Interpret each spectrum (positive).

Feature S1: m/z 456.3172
strong (>30%): 59.050 [C3H7O+] 131.070 [C6H11O3+]
medium (5-30%): 103.076 [C5H11O2+] 117.091 [C6H13O2+]
weak (<5%): 115.075 175.133 189.112 [C9H17O4+] 233.174 247.154 439.291
Annotation: C21H46NO9+; most likely C21H42O9 as [M+NH4]+. No structure assigned. Likely class: Organooxygen compounds. Eluted at 380 s.
Chance of each structure for C21H42O9 [M+NH4]+: CC(O)COC(C)COC(C)COC(C)COC(C)COC(C)COC(C)C(=O)O (in silico): 15%; CC(O)COC(C)COC(C)COC(C)COC(C)COC(C)COCCC(=O)O: 5%; not listed: 80%

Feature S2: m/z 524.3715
strong (>30%): 104.107 [C5H14NO+] 184.073 [C5H15NO4P+]
medium (5-30%): 86.097 [C5H12N+] 341.305 [C21H41O3+ (loss of C5H14NO4P)] 506.359 [C26H53NO6P+ (loss of H2O)] 524.372 [precursor]
weak (<5%): 56.020 74.051 98.097 218.175 258.109 276.978 337.689 416.135
Annotation: Level 3: LPC 18:0 | C26H54NO7P | [M+H]+. Branching and the place of the chain on the backbone are not determined. Eluted at 379 s.

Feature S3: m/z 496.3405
strong (>30%): 104.107 [C5H14NO+] 184.073 [C5H15NO4P+]
medium (5-30%): 86.097 [C5H12N+] 478.329 [C24H49NO6P+ (loss of H2O)] 496.340 [precursor]
weak (<5%): 60.082 104.953 115.033 135.961 258.111 313.274 343.099 344.104
Annotation: lysophosphatidylcholine; LPC 16:0; C24H50NO7P; [M+H]+. The spectrum gives chain length, not branching or attachment site. Eluted at 377 s.

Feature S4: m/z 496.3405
strong (>30%): 104.107 [C5H14NO+] 184.073 [C5H15NO4P+] 496.339 [precursor]
medium (5-30%): 86.097 [C5H12N+] 478.331 [C24H49NO6P+ (loss of H2O)]
weak (<5%): 60.082 61.926 95.092 258.109 258.981 271.949 313.273 337.685 471.904
Annotation: Fragments are those of a lysophosphatidylcholine. Mass fits LPC 16:0, C24H50NO7P, as [M+H]+. Branching and the place of the chain on the backbone are not determined. Eluted at 376 s.

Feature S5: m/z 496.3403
strong (>30%): 104.107 [C5H14NO+] 184.073 [C5H15NO4P+]
medium (5-30%): 86.097 [C5H12N+] 478.331 [C24H49NO6P+ (loss of H2O)] 496.340 [precursor]
weak (<5%): 60.082 125.000 214.032 258.109 307.224 313.273 334.011 339.926 343.101 344.103 444.333
Annotation: LPC 16:0, C24H50NO7P, [M+H]+; lysophosphatidylcholine by its class-specific fragments. Eluted at 378 s.

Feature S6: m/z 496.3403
strong (>30%): 104.107 [C5H14NO+] 184.073 [C5H15NO4P+] 496.340 [precursor]
medium (5-30%): 86.097 [C5H12N+] 478.331 [C24H49NO6P+ (loss of H2O)]
weak (<5%): 60.082 91.865 195.924 258.111 313.274
Annotation: [M+H]+ of LPC 16:0, C24H50NO7P (rule-based lipid annotation). Eluted at 379 s.

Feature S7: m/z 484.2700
strong (>30%): 98.097 [C6H12N+] 484.269 [precursor]
medium (5-30%): 131.070 [C6H11O3+] 144.102 [C7H14NO2+] 191.107 [C12H15O2+]
weak (<5%): 59.050 [C3H7O+] 72.925 78.935 225.005 236.160 375.167
Annotation: Level 4: C28H38NO6+. Eluted at 378 s.

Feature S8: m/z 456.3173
strong (>30%): 59.050 [C3H7O+] 131.070 [C6H11O3+]
medium (5-30%): 103.076 [C5H11O2+] 117.091 [C6H13O2+]
weak (<5%): 57.034 101.096 115.076 175.133 189.112 [C9H17O4+] 247.154 439.292
Annotation: C21H46NO9+; most likely C21H42O9 as [M+NH4]+. No structure assigned. Likely class: Organooxygen compounds. Eluted at 378 s.
Chance of each structure for C21H42O9 [M+NH4]+: CC(O)COC(C)COC(C)COC(C)COC(C)COC(C)COC(C)C(=O)O (in silico): 15%; CC(O)COC(C)COC(C)COC(C)COC(C)COC(C)COCCC(=O)O: 5%; not listed: 80%

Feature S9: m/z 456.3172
strong (>30%): 59.050 [C3H7O+] 131.070 [C6H11O3+]
medium (5-30%): 103.076 [C5H11O2+] 117.091 [C6H13O2+] 189.112 [C9H17O4+]
weak (<5%): 57.034 115.075 175.132 247.153 439.290
Annotation: C21H46NO9+; most likely C21H42O9 as [M+NH4]+. No structure assigned. Likely class: Organooxygen compounds. Eluted at 377 s.
Chance of each structure for C21H42O9 [M+NH4]+: CC(O)COC(C)COC(C)COC(C)COC(C)COC(C)COC(C)C(=O)O (in silico): 15%; CC(O)COC(C)COC(C)COC(C)COC(C)COC(C)COCCC(=O)O: 5%; not listed: 80%

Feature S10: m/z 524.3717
strong (>30%): 104.107 [C5H14NO+] 184.073 [C5H15NO4P+]
medium (5-30%): 86.097 [C5H12N+] 506.360 [C26H53NO6P+ (loss of H2O)] 524.370 [precursor]
weak (<5%): 60.082 341.307
Annotation: lysophosphatidylcholine; LPC 18:0; C26H54NO7P; [M+H]+. Eluted at 380 s.

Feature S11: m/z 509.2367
strong (>30%): 289.052 [C9H14NaO9+] 509.234 [precursor]
medium (5-30%): 287.037 [C9H12NaO9+] 337.693 465.246 [C23H38NaO8+ (loss of CO2)] 491.226 [C24H36NaO9+ (loss of H2O)]
weak (<5%): 86.105 134.041 242.987 261.181 337.657
Annotation: C24H38NaO10+; most likely C24H38O10 as [M+Na]+. No structure assigned. Eluted at 377 s.

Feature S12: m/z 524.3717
strong (>30%): 104.107 [C5H14NO+] 184.073 [C5H15NO4P+]
medium (5-30%): 86.097 [C5H12N+] 98.097 [C6H12N+] 506.358 524.370 [precursor]
weak (<5%): 63.902 125.001 130.901 141.905 193.017 253.078 280.978 314.339 341.307 379.817 480.679
Annotation: [M+H]+ of LPC 18:0, C26H54NO7P (rule-based lipid annotation). Branching and the place of the chain on the backbone are not determined. Eluted at 377 s.

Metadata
Source: Microsorum musifolium
Mass spectrometer: Orbitrap Fusion
Run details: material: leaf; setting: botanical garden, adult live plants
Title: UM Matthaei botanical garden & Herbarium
Tags: Plant peptides
MassIVE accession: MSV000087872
